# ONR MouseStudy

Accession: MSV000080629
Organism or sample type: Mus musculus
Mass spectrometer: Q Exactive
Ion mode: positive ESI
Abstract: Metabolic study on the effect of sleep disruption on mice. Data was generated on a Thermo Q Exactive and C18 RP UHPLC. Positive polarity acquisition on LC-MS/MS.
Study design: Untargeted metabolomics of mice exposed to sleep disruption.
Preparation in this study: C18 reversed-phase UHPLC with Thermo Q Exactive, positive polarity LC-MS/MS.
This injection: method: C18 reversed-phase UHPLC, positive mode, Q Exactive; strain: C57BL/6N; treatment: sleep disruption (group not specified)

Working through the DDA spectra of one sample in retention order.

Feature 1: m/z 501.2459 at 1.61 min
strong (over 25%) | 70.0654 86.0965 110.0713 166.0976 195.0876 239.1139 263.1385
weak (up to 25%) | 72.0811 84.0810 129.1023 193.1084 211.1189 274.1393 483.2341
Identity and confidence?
Peaks explained: 239.1139 C10H15N4O3+, 110.0713 C5H8N3+. Ion C24H33N6O6+, likely [M+H]+ of C24H32N6O6; structure open. Likely class: Polypeptides. Confidence 0.99.
Ranked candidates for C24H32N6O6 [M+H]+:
  CC(O)C(NC(=O)C(N)Cc1cnc[nH]1)C(=O)N1CCCC1C(=O)NC(Cc1ccccc1)C(=O)O (in silico) 0.21
  other 0.79

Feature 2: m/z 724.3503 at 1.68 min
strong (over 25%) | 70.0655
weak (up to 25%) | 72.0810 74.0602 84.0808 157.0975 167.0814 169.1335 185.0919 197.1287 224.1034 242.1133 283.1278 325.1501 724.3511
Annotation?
Assigned ions: 185.0919 C8H13N2O3+, 70.0655 C4H8N+. Ion formula C32H50N7O12+; adduct and structure open. Likely class: Polypeptides. Confidence 0.95.

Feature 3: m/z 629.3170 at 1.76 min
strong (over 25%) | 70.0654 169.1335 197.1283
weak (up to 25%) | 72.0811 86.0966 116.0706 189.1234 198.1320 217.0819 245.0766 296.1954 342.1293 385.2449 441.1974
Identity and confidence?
Ion C27H45N6O11+, likely [M+H]+ of C27H44N6O11; structure open. Likely class: Polypeptides. Confidence 0.98.
Ranked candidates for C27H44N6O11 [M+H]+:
  CC(NC(=O)C(NC(=O)C(NC(=O)C1CCCN1C(=O)C(CCC(=O)O)NC(=O)C(N)CC(=O)O)C(C)C)C(C)C)C(=O)O (in silico) 0.13
  other 0.87

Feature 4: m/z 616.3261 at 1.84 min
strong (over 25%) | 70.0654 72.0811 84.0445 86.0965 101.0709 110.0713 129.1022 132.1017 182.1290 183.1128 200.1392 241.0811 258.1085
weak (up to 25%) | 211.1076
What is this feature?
Ion C26H46N7O10+, likely [M+H]+ of C26H45N7O10; structure open. Likely class: Carboxylic acids and derivatives. Confidence 0.96.

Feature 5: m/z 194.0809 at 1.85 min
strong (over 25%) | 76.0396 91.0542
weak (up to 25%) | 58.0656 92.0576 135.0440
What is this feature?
Phenylacetylglycine, O=C(O)CNC(=O)Cc1ccccc1; C10H11NO3, [M+H]+. No standard was run. Likely class: Carboxylic acids and derivatives. Confidence 0.93.
Ranked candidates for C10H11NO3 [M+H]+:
  Phenylacetylglycine, O=C(O)CNC(=O)Cc1ccccc1 0.93
  other 0.07

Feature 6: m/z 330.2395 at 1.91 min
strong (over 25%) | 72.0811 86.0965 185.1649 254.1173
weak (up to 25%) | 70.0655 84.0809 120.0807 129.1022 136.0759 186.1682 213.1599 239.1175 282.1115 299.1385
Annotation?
Fragments: 86.0965 C5H12N+, 72.0811 C4H10N+. Ion C16H32N3O4+, likely [M+H]+ of C16H31N3O4; structure open. Confidence 0.98.

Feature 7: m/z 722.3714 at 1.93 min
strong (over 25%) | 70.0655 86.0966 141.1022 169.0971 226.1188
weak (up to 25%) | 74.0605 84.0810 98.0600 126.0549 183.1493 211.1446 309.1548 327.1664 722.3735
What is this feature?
Main product ions: 169.0971 C8H13N2O2+, 70.0655 C4H8N+. Ion formula C33H52N7O11+; adduct and structure open. Likely class: Polypeptides. Confidence 0.93.

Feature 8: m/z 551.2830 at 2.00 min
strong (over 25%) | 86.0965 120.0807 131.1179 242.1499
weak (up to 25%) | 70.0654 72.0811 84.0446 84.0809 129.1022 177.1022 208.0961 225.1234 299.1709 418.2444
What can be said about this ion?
Ion C25H39N6O8+, likely [M+H]+ of C25H38N6O8; structure open. Likely class: Polypeptides. Confidence 0.98.
Ranked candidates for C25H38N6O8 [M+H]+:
  CC(C)CC(N)C(=O)NC(CCC(N)=O)C(=O)NCC(=O)NC(Cc1ccccc1)C(=O)NC(CO)C(=O)O (in silico) 0.21
  other 0.79

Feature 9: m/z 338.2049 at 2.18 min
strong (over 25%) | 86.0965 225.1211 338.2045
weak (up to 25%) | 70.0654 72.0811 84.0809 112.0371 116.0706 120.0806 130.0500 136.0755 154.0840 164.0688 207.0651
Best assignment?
Ion C15H29N3NaO4+, likely [M+Na]+ of C15H29N3O4; structure open. Confidence 0.94.

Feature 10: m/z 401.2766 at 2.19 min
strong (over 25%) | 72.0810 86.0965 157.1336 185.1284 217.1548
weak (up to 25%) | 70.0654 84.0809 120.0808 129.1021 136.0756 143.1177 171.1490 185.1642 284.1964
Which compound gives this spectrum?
Ion C19H37N4O5+, likely [M+H]+ of C19H36N4O5; structure open. Likely class: Polypeptides. Confidence 0.97.
Ranked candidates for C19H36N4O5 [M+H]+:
  CCC(C)C(NC(=O)C(C)N)C(=O)NC(C(=O)NC(C(=O)O)C(C)C)C(C)C 0.29
  CC(C)CC(NC(=O)C(C)N)C(=O)NC(C(=O)NC(C(=O)O)C(C)C)C(C)C (in silico) 0.03
  other 0.68

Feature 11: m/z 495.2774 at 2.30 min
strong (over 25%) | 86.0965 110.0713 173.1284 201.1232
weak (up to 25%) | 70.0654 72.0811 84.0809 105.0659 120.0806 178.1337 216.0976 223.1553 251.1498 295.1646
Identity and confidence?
Fragments: 173.1284 C8H17N2O2+, 110.0713 C5H8N3+, 86.0965 C5H12N+. Ion C24H39N4O7+, likely [M+H]+ of C24H38N4O7; structure open. Likely class: Polypeptides. Confidence 0.98.
Ranked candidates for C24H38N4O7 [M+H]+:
  CCC(C)C(NC(=O)C(N)CO)C(=O)NC(C(=O)NC(Cc1ccc(O)cc1)C(=O)O)C(C)CC (in silico) 0.06
  CCC(C)C(NC(=O)C(N)CO)C(=O)NC(CC(C)C)C(=O)NC(Cc1ccc(O)cc1)C(=O)O (in silico) 0.04
  other 0.90

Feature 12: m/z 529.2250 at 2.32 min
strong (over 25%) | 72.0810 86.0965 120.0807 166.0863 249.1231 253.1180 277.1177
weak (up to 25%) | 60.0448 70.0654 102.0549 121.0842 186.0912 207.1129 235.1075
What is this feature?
Ion C26H33N4O8+, likely [M+H]+ of C26H32N4O8; structure open. Likely class: Polypeptides. Confidence 0.95.
Ranked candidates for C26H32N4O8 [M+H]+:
  NC(Cc1ccccc1)C(=O)NC(CCC(=O)O)C(=O)NC(CO)C(=O)NC(Cc1ccccc1)C(=O)O (in silico) 0.22
  other 0.78

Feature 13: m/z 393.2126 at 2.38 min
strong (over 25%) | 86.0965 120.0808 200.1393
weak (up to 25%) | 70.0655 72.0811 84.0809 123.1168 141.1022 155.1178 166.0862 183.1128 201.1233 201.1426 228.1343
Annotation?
Ion C19H29N4O5+, likely [M+H]+ of C19H28N4O5; structure open. Likely class: Polypeptides. Confidence 0.94.

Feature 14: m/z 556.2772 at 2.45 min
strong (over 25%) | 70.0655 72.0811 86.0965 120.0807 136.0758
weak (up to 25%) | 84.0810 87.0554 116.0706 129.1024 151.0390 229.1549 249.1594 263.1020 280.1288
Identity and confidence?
Ion formula C28H38N5O7+; adduct and structure open. Likely class: Polypeptides. Confidence 0.98.

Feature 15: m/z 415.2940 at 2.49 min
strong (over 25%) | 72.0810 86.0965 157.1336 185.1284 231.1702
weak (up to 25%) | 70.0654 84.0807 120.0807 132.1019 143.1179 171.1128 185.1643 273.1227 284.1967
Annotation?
Peaks explained: 231.1702 C11H23N2O3+, 185.1284 C9H17N2O2+, 157.1336 C8H17N2O+, 86.0965 C5H12N+, 72.0810 C4H10N+, 70.0654 C4H8N+. Ion C20H39N4O5+, likely [M+H]+ of C20H38N4O5; structure open. Likely class: Polypeptides. Confidence 0.97.
Ranked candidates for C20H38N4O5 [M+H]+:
  CCC(C)C(NC(=O)C(NC(=O)C(NC(=O)C(C)N)C(C)CC)C(C)C)C(=O)O (in silico) 0.07
  CCC(C)C(NC(=O)C(C)N)C(=O)NC(C(=O)NC(CC(C)C)C(=O)O)C(C)C (in silico) 0.03
  other 0.90

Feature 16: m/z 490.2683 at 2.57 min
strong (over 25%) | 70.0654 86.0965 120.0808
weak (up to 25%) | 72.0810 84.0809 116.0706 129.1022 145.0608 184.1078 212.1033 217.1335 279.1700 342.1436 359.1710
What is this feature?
Ion C24H36N5O6+, likely [M+H]+ of C24H35N5O6; structure open. Confidence 0.96.
Ranked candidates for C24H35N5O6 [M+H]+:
  CC(C)CC(NC(=O)C(Cc1ccccc1)NC(=O)C1CCCN1C(=O)C(N)CC(N)=O)C(=O)O (in silico) 0.08
  CCC(C)C(NC(=O)C(Cc1ccccc1)NC(=O)C1CCCN1C(=O)C(N)CC(N)=O)C(=O)O (in silico) 0.06
  other 0.86

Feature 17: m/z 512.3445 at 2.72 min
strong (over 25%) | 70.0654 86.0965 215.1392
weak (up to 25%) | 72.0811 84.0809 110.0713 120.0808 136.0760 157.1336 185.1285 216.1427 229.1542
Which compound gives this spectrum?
Ion formula C25H46N5O6+; adduct and structure open. Likely class: Polypeptides. Confidence 0.99.

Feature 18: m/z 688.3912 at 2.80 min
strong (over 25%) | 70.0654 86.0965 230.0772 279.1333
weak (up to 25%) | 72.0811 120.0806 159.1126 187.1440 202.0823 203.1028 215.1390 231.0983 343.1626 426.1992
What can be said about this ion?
Fragments: 279.1333 C14H19N2O4+, 215.1390 C10H19N2O3+, 187.1440 C9H19N2O2+, 86.0965 C5H12N+, 72.0811 C4H10N+, 70.0654 C4H8N+. Ion C30H54N7O11+, likely [M+H]+ of C30H53N7O11; structure open. Likely class: Carboxylic acids and derivatives. Confidence 0.92.

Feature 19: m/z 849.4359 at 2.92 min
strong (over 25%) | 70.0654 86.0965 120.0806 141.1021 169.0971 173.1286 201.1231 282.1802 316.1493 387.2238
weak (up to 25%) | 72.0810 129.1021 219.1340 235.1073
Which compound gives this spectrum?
Peaks explained: 173.1286 C8H17N2O2+, 169.0971 C8H13N2O2+, 86.0965 C5H12N+, 70.0654 C4H8N+. Ion formula C39H61N8O13+; adduct and structure open. Likely class: Polypeptides. Confidence 0.95.

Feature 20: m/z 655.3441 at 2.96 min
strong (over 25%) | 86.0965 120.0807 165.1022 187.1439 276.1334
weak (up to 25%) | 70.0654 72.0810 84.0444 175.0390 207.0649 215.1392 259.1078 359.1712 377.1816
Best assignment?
Ion C33H47N6O8+, likely [M+H]+ of C33H46N6O8; structure open. Likely class: Carboxylic acids and derivatives. Confidence 0.93.

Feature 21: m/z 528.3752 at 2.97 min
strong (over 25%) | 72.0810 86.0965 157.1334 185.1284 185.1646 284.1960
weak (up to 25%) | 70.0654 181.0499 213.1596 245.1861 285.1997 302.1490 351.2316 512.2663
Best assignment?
Main product ions: 185.1284 C9H17N2O2+, 86.0965 C5H12N+. Ion C26H50N5O6+, likely [M+H]+ of C26H49N5O6; structure open. Likely class: Carboxylic acids and derivatives. Confidence 0.96.

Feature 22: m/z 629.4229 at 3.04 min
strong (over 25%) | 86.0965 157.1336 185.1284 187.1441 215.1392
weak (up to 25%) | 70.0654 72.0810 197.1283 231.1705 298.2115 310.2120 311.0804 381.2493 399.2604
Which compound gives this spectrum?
Assigned ions: 187.1441 C9H19N2O2+, 185.1284 C9H17N2O2+, 157.1336 C8H17N2O+, 86.0965 C5H12N+. Ion C30H57N6O8+, likely [M+H]+ of C30H56N6O8; structure open. Confidence 0.97.

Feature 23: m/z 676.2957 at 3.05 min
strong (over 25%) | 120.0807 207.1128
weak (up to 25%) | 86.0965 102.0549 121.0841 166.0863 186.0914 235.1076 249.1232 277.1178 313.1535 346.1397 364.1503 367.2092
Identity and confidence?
Ion C35H42N5O9+, likely [M+H]+ of C35H41N5O9; structure open. Likely class: Carboxylic acids and derivatives. Confidence 0.99.
Ranked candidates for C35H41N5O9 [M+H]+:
  NC(Cc1ccccc1)C(=O)NC(CCC(=O)O)C(=O)NC(CO)C(=O)NC(Cc1ccccc1)C(=O)NC(Cc1ccccc1)C(=O)O (in silico) 0.19
  NC(CO)C(=O)NC(Cc1ccccc1)C(=O)NC(CCC(=O)O)C(=O)NC(Cc1ccccc1)C(=O)NC(Cc1ccccc1)C(=O)O (in silico) 0.03
  other 0.78

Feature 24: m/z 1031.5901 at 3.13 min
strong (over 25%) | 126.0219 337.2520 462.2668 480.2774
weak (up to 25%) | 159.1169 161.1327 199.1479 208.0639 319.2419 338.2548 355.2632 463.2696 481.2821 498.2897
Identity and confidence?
Ion formula C52H91N2O14S2+; adduct and structure open. Likely class: Steroids and steroid derivatives. Confidence 1.00.
Ranked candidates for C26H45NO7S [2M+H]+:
  taurohyocholic acid, CC(CCC(=O)NCCS(=O)(=O)O)C1CCC2C3C(O)C(O)C4CC(O)CCC4(C)C3CCC12C 0.30
  other 0.70

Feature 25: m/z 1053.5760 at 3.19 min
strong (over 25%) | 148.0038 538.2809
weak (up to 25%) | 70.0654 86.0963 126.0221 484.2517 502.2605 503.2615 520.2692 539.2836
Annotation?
Ion formula C52H90N2NaO14S2+; adduct and structure open. Likely class: Steroids and steroid derivatives. Confidence 1.00.
Ranked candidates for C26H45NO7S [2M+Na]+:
  taurohyocholic acid, CC(CCC(=O)NCCS(=O)(=O)O)C1CCC2C3C(O)C(O)C4CC(O)CCC4(C)C3CCC12C 0.13
  Taurocholic acid, CC(CCC(=O)NCCS(=O)(=O)O)C1CCC2C3C(O)CC4CC(O)CCC4(C)C3CC(O)C12C 0.07
  other 0.80

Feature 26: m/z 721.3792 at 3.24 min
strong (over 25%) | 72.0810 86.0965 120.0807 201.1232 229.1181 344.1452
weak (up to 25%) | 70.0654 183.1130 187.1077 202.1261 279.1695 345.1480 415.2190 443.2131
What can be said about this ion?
Main product ions: 229.1181 C10H17N2O4+, 201.1232 C9H17N2O3+, 120.0807 C8H10N+, 86.0965 C5H12N+. Ion C34H53N6O11+, likely [M+H]+ of C34H52N6O11; structure open. Likely class: Polypeptides. Confidence 0.99.

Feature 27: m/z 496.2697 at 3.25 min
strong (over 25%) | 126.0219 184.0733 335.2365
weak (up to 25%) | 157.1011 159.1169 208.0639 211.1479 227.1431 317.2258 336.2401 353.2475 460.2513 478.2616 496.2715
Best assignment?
[M+H]+ of C26H41NO6S; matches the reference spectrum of CC(CCC(=O)NCCS(=O)(=O)O)C1CCC2C3C=CC4CC(=O)CCC4(C)C3CC(O)C12C.

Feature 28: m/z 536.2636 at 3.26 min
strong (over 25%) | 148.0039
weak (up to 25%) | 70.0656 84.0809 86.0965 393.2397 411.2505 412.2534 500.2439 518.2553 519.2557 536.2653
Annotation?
Assigned ions: 518.2553 C26H41NNaO6S+, 411.2505 C24H36NaO4+. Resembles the [M+Na]+ spectrum of Taurodeoxycholic acid (CC(CCC(=O)NCCS(=O)(=O)O)C1CCC2C3CCC4CC(O)CCC4(C)C3CC(O)C12C, m/z 522.2860); the precursor differs by +O -H2. 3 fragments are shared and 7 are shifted. Formula C26H43NO7S, [M+Na]+. Likely change: CH2 oxidized to a carbonyl. The link is tentative.

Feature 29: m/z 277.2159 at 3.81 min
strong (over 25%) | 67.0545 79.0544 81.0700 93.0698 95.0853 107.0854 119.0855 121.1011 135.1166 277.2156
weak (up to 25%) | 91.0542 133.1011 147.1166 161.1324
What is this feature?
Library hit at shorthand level: FA 18:4 | C18H28O2 | [M+H]+. Belongs to fatty acid.

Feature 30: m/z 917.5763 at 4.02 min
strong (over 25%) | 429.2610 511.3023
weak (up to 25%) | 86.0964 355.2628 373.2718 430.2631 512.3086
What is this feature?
No annotation.

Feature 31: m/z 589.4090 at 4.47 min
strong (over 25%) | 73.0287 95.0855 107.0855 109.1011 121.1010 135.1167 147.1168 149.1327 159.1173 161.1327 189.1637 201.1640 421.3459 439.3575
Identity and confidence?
Ion formula C35H57O7+; adduct and structure open. Likely class: Prenol lipids. Confidence 1.00.

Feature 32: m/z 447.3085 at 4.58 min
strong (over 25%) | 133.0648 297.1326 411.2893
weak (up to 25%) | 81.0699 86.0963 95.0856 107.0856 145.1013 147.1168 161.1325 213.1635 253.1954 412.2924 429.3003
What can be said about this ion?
Ion formula C25H44NaO5+; adduct and structure open. This ion alone may not settle the call. Confidence 0.98.

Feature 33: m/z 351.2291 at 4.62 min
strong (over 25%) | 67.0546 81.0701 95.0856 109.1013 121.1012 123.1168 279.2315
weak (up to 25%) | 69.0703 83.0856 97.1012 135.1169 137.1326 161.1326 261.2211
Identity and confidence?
Ion formula C24H31O2+; adduct and structure open. Possibly formed in the source. Confidence 0.94.
